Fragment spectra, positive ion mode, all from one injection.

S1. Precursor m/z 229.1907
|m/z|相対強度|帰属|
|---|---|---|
|55.0544|100|C4H7+|
|41.0381|86|C3H5+|
|56.0483|76|C3H6N+|
|42.0337|73|C2H4N+|
|72.0810|65|C4H10N+|
|57.0569|59||
|81.0696|54|C6H9+|
|69.0694|51|C5H9+|
|57.0690|43|C4H9+|
|43.0176|42|C2H3O+|
|60.0454|40||
|98.0987|31||
|151.1232|29|C9H15N2+|
|86.0952|26|C5H12N+|
|43.0534|25|C3H7+|
|63.0062|25||
|101.9592|22||
|94.9796|22||
|116.1067|21|C6H14NO+|
|70.0644|21|C4H8N+|
|167.1171|16|C9H15N2O+|
|59.0481|12|C3H7O+|
|121.0646|10|C8H9O+|
|95.0608|9|C5H7N2+|
|46.0273|7||
|111.0559|7|C5H7N2O+|
|98.0454|7||
|125.1081|7||
ID: Composition C12H25N2O2+; not identified further. Confidence 0.94. Retention 4.2 min.

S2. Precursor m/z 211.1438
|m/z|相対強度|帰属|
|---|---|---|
|57.0697|100|C4H9+|
|41.0382|56|C3H5+|
|110.0600|32|C6H8NO+|
|82.0646|12|C5H8N+|
|100.0748|12|C5H10NO+|
|193.1327|11|C11H17N2O+|
|84.0810|10|C5H10N+|
|84.9595|10||
|42.0337|10|C2H4N+|
|67.0536|8|C5H7+|
|136.9309|7||
|151.0864|7|C8H11N2O+|
|59.0490|6|C3H7O+|
|55.0540|6|C4H7+|
|86.0939|5||
|43.0166|5||
|148.1113|4|C10H14N+|
|109.0765|3||
|81.9245|3||
|137.0702|3||
|113.0573|2||
ID: Composition C11H19N2O2+; not identified further. Confidence 0.99. Retention 4.2 min.

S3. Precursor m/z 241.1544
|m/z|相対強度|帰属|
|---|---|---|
|205.1333|100|C12H17N2O+|
|163.0862|37|C9H11N2O+|
|223.1436|35|C12H19N2O2+|
|135.0907|16|C8H11N2+|
|94.0638|13||
|165.1031|9||
|185.1280|8|C9H17N2O2+|
|95.0715|6||
|96.0798|6|C6H10N+|
|177.1385|5|C11H17N2+|
|177.1020|5|C10H13N2O+|
|108.0797|5|C7H10N+|
|84.0800|4||
|136.0758|4||
|149.0703|4||
|97.0880|3||
|181.1304|3||
|241.1572|3||
|56.9644|3||
|191.1150|3||
|152.0369|3||
|223.0828|3||
|85.0383|3||
|179.1190|2||
|150.1261|2||
|43.0168|2||
|155.0725|2||
ID: C12H21N2O3+; most likely C12H20N2O3 as [M+H]+. No structure assigned. Confidence 0.97. Retention 4.2 min.
Possible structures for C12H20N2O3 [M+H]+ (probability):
CCC(C)(O)c1cnc(CC(C)C)c(=O)n1O 24%
CCC(C)(O)c1cnc(C(O)C(C)C)c(=O)[nH]1 (in silico) 3%
none of these 73%

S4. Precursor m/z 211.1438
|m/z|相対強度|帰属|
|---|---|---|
|57.0698|100|C4H9+|
|41.0383|18|C3H5+|
|110.0599|17|C6H8NO+|
|82.0651|10|C5H8N+|
|127.0863|5|C6H11N2O+|
|85.0637|3||
|53.0383|2||
|193.1305|2||
ID: Composition C11H19N2O2+; not identified further. Confidence 0.99. Retention 4.2 min.

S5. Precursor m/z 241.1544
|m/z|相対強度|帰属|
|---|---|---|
|205.1339|100|C12H17N2O+|
|163.0860|77|C9H11N2O+|
|223.1436|33|C12H19N2O2+|
|177.1031|19||
|185.1286|14|C9H17N2O2+|
|94.0642|13|C6H8N+|
|130.1231|11|C7H16NO+|
|95.0736|7||
|193.1350|6||
|56.9643|6||
|164.0932|6||
|148.0613|6||
|188.1082|5||
|241.1541|5|C12H21N2O3+ (precursor)|
|151.0861|5|C8H11N2O+|
|140.9585|5||
|93.0459|4||
|147.1035|4||
|81.0002|4||
|161.0974|4||
|91.0541|4||
|118.0651|4||
|96.0812|3||
|162.0775|3||
|123.0542|3||
|135.0905|3||
|109.0401|3||
|177.1330|3||
ID: C12H21N2O3+; most likely C12H20N2O3 as [M+H]+. No structure assigned. Confidence 0.95. Retention 4.3 min.
Possible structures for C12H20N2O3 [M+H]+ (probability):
CCC(C)(O)c1cnc(CC(C)C)c(=O)n1O 24%
CCC(C)(O)c1cnc(C(O)C(C)C)c(=O)[nH]1 (in silico) 3%
none of these 73%

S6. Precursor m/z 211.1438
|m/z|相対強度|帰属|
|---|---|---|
|57.0697|100|C4H9+|
|127.0863|51|C6H11N2O+|
|110.0600|36|C6H8NO+|
|211.1450|28|C11H19N2O2+ (precursor)|
|193.1325|18|C11H17N2O+|
|151.0862|9|C8H11N2O+|
|85.0645|7|C5H9O+|
|82.0647|7|C5H8N+|
|84.0806|6|C5H10N+|
|155.0809|4|C7H11N2O2+|
|41.0373|3||
|111.0547|3||
|97.9911|3||
|169.9559|3||
ID: Composition C11H19N2O2+; not identified further. Confidence 0.99. Retention 4.3 min.

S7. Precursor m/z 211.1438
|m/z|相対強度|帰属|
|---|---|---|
|57.0698|100|C4H9+|
|82.0651|27|C5H8N+|
|110.0604|25|C6H8NO+|
|41.0383|22|C3H5+|
|151.0864|21|C8H11N2O+|
|193.1326|17|C11H17N2O+|
|84.0802|11|C5H10N+|
|165.1011|5|C9H13N2O+|
|123.0900|4||
|67.0552|3||
|211.1432|3|C11H19N2O2+ (precursor)|
|127.0849|3||
|150.1119|3||
|124.0768|3||
|54.0325|3||
|95.0500|2||
|111.0928|2||
|44.0118|2||
|109.0749|2||
ID: C11H19N2O2+; most likely C11H18N2O2 as [M+H]+. No structure assigned. Confidence 0.82. Retention 4.3 min.

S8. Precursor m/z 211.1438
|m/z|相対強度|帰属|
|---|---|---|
|57.0700|100|C4H9+|
|41.0381|68|C3H5+|
|42.0328|53|C2H4N+|
|68.0493|52|C4H6N+|
|96.0801|37|C6H10N+|
|108.0680|35|C6H8N2+•|
|80.0498|32|C5H6N+|
|82.0279|30|C4H4NO+|
|54.0336|27|C3H4N+|
|79.0543|27|C6H7+|
|55.0538|26|C4H7+|
|82.0639|25|C5H8N+|
|40.9870|21||
|145.0775|21||
|93.0561|21|C6H7N+•|
|69.0454|21|C3H5N2+|
|70.0652|20|C4H8N+|
|93.0440|20|C5H5N2+|
|96.0436|20|C5H6NO+|
|109.0770|20||
|161.0691|20||
|55.0169|19|C3H3O+|
|81.0574|19||
|111.0669|16||
|67.0538|16|C5H7+|
|94.0660|15||
|163.0861|14|C9H11N2O+|
|149.1053|13||
ID: C11H19N2O2+; most likely C11H18N2O2 as [M+H]+. No structure assigned. Confidence 0.96. Retention 4.3 min.

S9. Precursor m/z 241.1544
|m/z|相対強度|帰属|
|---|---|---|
|241.1549|100|C12H21N2O3+ (precursor)|
|223.1438|37|C12H19N2O2+|
|205.1337|12|C12H17N2O+|
|193.1334|11|C11H17N2O+|
|163.0855|2|C9H11N2O+|
|185.1280|2|C9H17N2O2+|
|177.1011|2|C10H13N2O+|
|162.0790|1||
|151.0868|1||
|209.1289|1||
|180.0906|1||
|192.1260|1||
|231.9928|1||
|133.0771|1||
ID: C12H21N2O3+; most likely C12H20N2O3 as [M+H]+. No structure assigned. Class: Diazines. Confidence 0.95. Retention 4.3 min.

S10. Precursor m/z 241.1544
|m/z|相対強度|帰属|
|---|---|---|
|193.1328|100|C11H17N2O+|
|223.1440|71|C12H19N2O2+|
|205.1334|51|C12H17N2O+|
|151.0859|43|C8H11N2O+|
|241.1548|41|C12H21N2O3+ (precursor)|
|163.0860|39|C9H11N2O+|
|181.0966|18|C9H13N2O2+|
|177.1023|17|C10H13N2O+|
|185.1283|14|C9H17N2O2+|
|192.1255|8||
|82.0643|8|C5H8N+|
|137.0693|5||
|149.0706|5||
|130.1210|5||
|147.0537|5||
|94.0641|4|C6H8N+|
|150.0768|4||
|179.1178|4||
|111.0548|4||
|162.0768|4||
|177.1375|3||
|136.0744|3||
|135.0913|3||
|181.1310|3||
|82.0282|3||
|165.1389|2||
|41.0255|2||
|96.0814|2||
ID: C12H21N2O3+; most likely C12H20N2O3 as [M+H]+. No structure assigned. Class: Diazines. Confidence 0.99. Retention 4.3 min.

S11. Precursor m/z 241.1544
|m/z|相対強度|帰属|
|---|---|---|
|241.1550|100|C12H21N2O3+ (precursor)|
|223.1442|37|C12H19N2O2+|
|205.1335|16|C12H17N2O+|
|193.1336|11|C11H17N2O+|
|151.0854|1||
|181.0975|1||
|163.0847|1||
|149.0710|1||
|130.1231|1||
|185.1287|1||
|132.0812|1||
ID: C12H21N2O3+; most likely C12H20N2O3 as [M+H]+. No structure assigned. Class: Diazines. Confidence 0.97. Retention 4.3 min.

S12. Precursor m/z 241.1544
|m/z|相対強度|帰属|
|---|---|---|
|193.1334|100|C11H17N2O+|
|223.1437|87|C12H19N2O2+|
|241.1542|46|C12H21N2O3+ (precursor)|
|205.1326|38|C12H17N2O+|
|151.0859|32|C8H11N2O+|
|163.0865|25|C9H11N2O+|
|181.0970|21|C9H13N2O2+|
|95.0723|8||
|180.0900|7||
|192.1264|7||
|96.0803|6|C6H10N+|
|82.0650|6|C5H8N+|
|177.1020|6|C10H13N2O+|
|160.1118|5|C11H14N+|
|109.0765|5|C6H9N2+|
|162.0761|4||
|185.1267|4||
|111.0536|4||
|94.0660|4||
|149.0707|3||
|135.0916|3||
|108.0800|3||
|147.0553|3||
|150.0780|3||
|161.0697|3||
|153.0669|3||
|165.1016|3||
|123.0912|3||
ID: C12H21N2O3+; most likely C12H20N2O3 as [M+H]+. No structure assigned. Class: Diazines. Confidence 0.99. Retention 4.3 min.

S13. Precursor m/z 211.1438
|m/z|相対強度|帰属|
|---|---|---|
|57.0697|100|C4H9+|
|211.1438|52|C11H19N2O2+ (precursor)|
|110.0597|49|C6H8NO+|
|193.1328|40|C11H17N2O+|
|127.0865|35|C6H11N2O+|
|82.0644|15|C5H8N+|
|85.0639|13|C5H9O+|
|151.0865|8|C8H11N2O+|
|100.0746|6|C5H10NO+|
|112.0749|3||
|107.0850|3||
|124.0759|3||
|138.9616|3||
|68.0490|3||
|128.0703|3||
|155.0803|3||
|41.0376|3||
|183.1502|3||
|94.0641|3||
|56.9632|2||
|81.0565|2||
|149.1084|2||
|100.1115|2||
|87.9557|2||
ID: Composition C11H19N2O2+; not identified further. Confidence 0.99. Retention 4.3 min.

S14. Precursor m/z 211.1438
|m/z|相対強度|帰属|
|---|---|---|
|57.0698|100|C4H9+|
|193.1340|40|C11H17N2O+|
|151.0855|39|C8H11N2O+|
|41.0382|35|C3H5+|
|110.0596|32|C6H8NO+|
|82.0647|30|C5H8N+|
|123.0916|12|C7H11N2+|
|100.0758|12|C5H10NO+|
|194.1395|5||
|42.0328|5|C2H4N+|
|145.0740|4||
|84.0794|4||
|58.0639|4||
|55.0544|4||
|138.0248|4||
|95.0735|4||
|42.0414|3||
|163.0890|3||
|97.0650|3||
|67.0547|3||
|111.0609|3||
|166.1088|3||
|111.9674|3||
|152.0941|3||
|72.0803|2||
|155.0819|2||
|160.0979|2||
|138.0783|2||
ID: C11H19N2O2+; most likely C11H18N2O2 as [M+H]+. No structure assigned. Confidence 0.93. Retention 4.3 min.

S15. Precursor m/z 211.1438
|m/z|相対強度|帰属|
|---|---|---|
|41.0379|100|C3H5+|
|57.0699|86|C4H9+|
|55.0544|77|C4H7+|
|82.0643|46|C5H8N+|
|137.0704|36|C7H9N2O+|
|67.0410|33||
|67.0533|31|C5H7+|
|42.0334|30|C2H4N+|
|96.0789|27||
|108.0677|18|C6H8N2+•|
|107.0593|17|C6H7N2+|
|68.0497|16|C4H6N+|
|55.0173|16|C3H3O+|
|82.0530|16||
|54.0333|15|C3H4N+|
|150.0768|15||
|79.0535|13|C6H7+|
|81.0579|13||
|81.0447|12|C4H5N2+|
|124.0720|11||
|163.0852|11||
|69.0691|11|C5H9+|
|80.0486|10|C5H6N+|
|53.0381|10|C4H5+|
|122.0833|10|C7H10N2+•|
|70.0648|10|C4H8N+|
|135.0541|9||
|145.0740|9||
ID: C11H19N2O2+; most likely C11H18N2O2 as [M+H]+. No structure assigned. Confidence 0.98. Retention 4.3 min.

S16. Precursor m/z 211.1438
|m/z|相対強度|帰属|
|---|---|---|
|211.1437|100|C11H19N2O2+ (precursor)|
|57.0695|70|C4H9+|
|110.0598|52|C6H8NO+|
|127.0857|34|C6H11N2O+|
|193.1325|17|C11H17N2O+|
|86.0961|16|C5H12N+|
|70.0647|14|C4H8N+|
|85.0639|12|C5H9O+|
|183.1492|11|C10H19N2O+|
|154.0727|11|C7H10N2O2+•|
|41.0381|10|C3H5+|
|82.0653|7|C5H8N+|
|98.0590|5|C5H8NO+|
|194.1405|3||
|166.1212|3||
|151.0869|3||
|107.0858|2||
|165.0994|2||
|194.1166|2||
|96.0678|2||
|59.0726|2||
|69.0699|2||
|112.0740|2||
|128.0693|1||
ID: Composition C11H19N2O2+; not identified further. Confidence 0.99. Retention 4.3 min.

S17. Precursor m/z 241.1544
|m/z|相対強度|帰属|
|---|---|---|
|241.1542|100|C12H21N2O3+ (precursor)|
|223.1438|70|C12H19N2O2+|
|205.1327|45|C12H17N2O+|
|193.1337|14|C11H17N2O+|
|196.1334|4|C11H18NO2+|
|163.0858|4|C9H11N2O+|
|213.1580|3||
|167.1163|3||
|140.9582|3||
|196.9083|3||
|56.9650|3||
|168.1266|2||
|181.0945|2||
|222.9455|2||
|151.0849|2||
|128.0697|2||
|179.1207|2||
|192.1226|2||
|98.9305|1||
|195.1524|1||
ID: C12H21N2O3+; most likely C12H20N2O3 as [M+H]+. No structure assigned. Class: Diazines. Confidence 0.96. Retention 4.3 min.

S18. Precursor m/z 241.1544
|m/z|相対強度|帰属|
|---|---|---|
|205.1331|100|C12H17N2O+|
|193.1325|85|C11H17N2O+|
|223.1432|53|C12H19N2O2+|
|151.0859|47|C8H11N2O+|
|163.0859|44|C9H11N2O+|
|181.0969|37|C9H13N2O2+|
|241.1545|33|C12H21N2O3+ (precursor)|
|94.0645|27|C6H8N+|
|72.0813|16|C4H10N+|
|150.0776|12|C8H10N2O+•|
|185.1293|11||
|165.1371|11||
|187.1227|10|C12H15N2+|
|177.1008|10|C10H13N2O+|
|152.0851|9||
|84.0812|9|C5H10N+|
|44.0571|8||
|157.0744|8||
|82.0655|8|C5H8N+|
|100.0753|7|C5H10NO+|
|95.0711|7||
|79.0534|6|C6H7+|
|165.1011|6|C9H13N2O+|
|135.0917|6|C8H11N2+|
|93.0685|5||
|93.0566|5||
|137.0710|5|C7H9N2O+|
|125.0324|5||
ID: C12H21N2O3+; most likely C12H20N2O3 as [M+H]+. No structure assigned. Class: Diazines. Confidence 0.97. Retention 4.3 min.

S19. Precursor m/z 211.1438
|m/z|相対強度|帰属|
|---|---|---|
|211.1439|100|C11H19N2O2+ (precursor)|
|57.0696|57|C4H9+|
|110.0601|38|C6H8NO+|
|86.0961|32|C5H12N+|
|127.0863|31|C6H11N2O+|
|70.0651|19|C4H8N+|
|85.0644|13|C5H9O+|
|183.1495|11|C10H19N2O+|
|138.1286|7||
|193.1333|5|C11H17N2O+|
|82.0649|5|C5H8N+|
|98.0596|4|C5H8NO+|
|41.0381|4|C3H5+|
|155.1530|3|C9H19N2+|
|150.0854|2||
|151.0859|2||
|102.0899|2||
|44.0496|1||
|53.0376|1||
|95.0849|1||
|42.0338|1||
|166.1216|1||
ID: Composition C11H19N2O2+; not identified further. Confidence 0.99. Retention 4.4 min.

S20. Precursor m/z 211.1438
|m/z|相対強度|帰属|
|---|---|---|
|211.1441|100|C11H19N2O2+ (precursor)|
|110.0599|65|C6H8NO+|
|57.0696|59|C4H9+|
|127.0865|36|C6H11N2O+|
|86.0961|24|C5H12N+|
|85.0641|16|C5H9O+|
|70.0648|13|C4H8N+|
|82.0648|9|C5H8N+|
|183.1487|8|C10H19N2O+|
|98.0601|4|C5H8NO+|
|155.1538|3|C9H19N2+|
|84.0810|3|C5H10N+|
|41.0382|3|C3H5+|
|151.0863|3|C8H11N2O+|
|193.1312|3||
|100.0751|2||
|111.0637|2||
ID: Composition C11H19N2O2+; not identified further. Confidence 0.99. Retention 4.4 min.

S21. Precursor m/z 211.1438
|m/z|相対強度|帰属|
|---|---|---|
|57.0696|100|C4H9+|
|110.0599|48|C6H8NO+|
|70.0649|39|C4H8N+|
|82.0651|33|C5H8N+|
|86.0960|28|C5H12N+|
|41.0379|21|C3H5+|
|98.0595|12|C5H8NO+|
|183.1486|9|C10H19N2O+|
|138.1272|9|C9H16N+|
|211.1439|9|C11H19N2O2+ (precursor)|
|154.0740|6||
|84.0807|5|C5H10N+|
|155.1537|5|C9H19N2+|
|151.0864|5|C8H11N2O+|
|85.0638|5|C5H9O+|
|114.0909|4|C6H12NO+|
|42.0333|4|C2H4N+|
|193.1329|4|C11H17N2O+|
|67.0410|4||
|55.0536|3||
|137.0704|3||
|43.0534|2||
ID: Ion formula probably C11H19N2O2+. Confidence 0.86. Retention 4.4 min.

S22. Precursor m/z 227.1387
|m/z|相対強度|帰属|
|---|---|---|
|53.0378|100|C4H5+|
|121.0756|95|C7H9N2+|
|67.0539|91|C5H7+|
|94.0642|65|C6H8N+|
|149.0709|55|C8H9N2O+|
|80.0494|50|C5H6N+|
|55.0539|39|C4H7+|
|163.0859|36|C9H11N2O+|
|147.0907|31|C9H11N2+|
|175.0854|30|C10H11N2O+|
|82.0652|24|C5H8N+|
|122.0845|23|C7H10N2+•|
|65.0379|22|C5H5+|
|67.0406|19||
|157.0730|19||
|107.0731|15|C7H9N+•|
|105.0436|14|C6H5N2+|
|54.0334|14|C3H4N+|
|43.0542|13|C3H7+|
|163.1202|13||
|57.0711|12||
|89.0378|10|C7H5+|
|69.0441|10|C3H5N2+|
|70.0650|10|C4H8N+|
|118.0649|9|C8H8N+|
|173.1052|9||
|117.0567|9||
|109.0401|9|C5H5N2O+|
ID: C11H19N2O3+; most likely C11H18N2O3 as [M+H]+. No structure assigned. Confidence 0.96. Retention 4.4 min.

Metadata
Species: Aspergillus section Flavi
Instrument: Agilent Quadrupole Time-of-Flight LC/MS
Extract: isopropanol:ethyl acetate (1:3) with 1% formic acid
Medium: Czapek yeast agar (CYA)
Material: agar culture plugs
Time: 7 days
Study: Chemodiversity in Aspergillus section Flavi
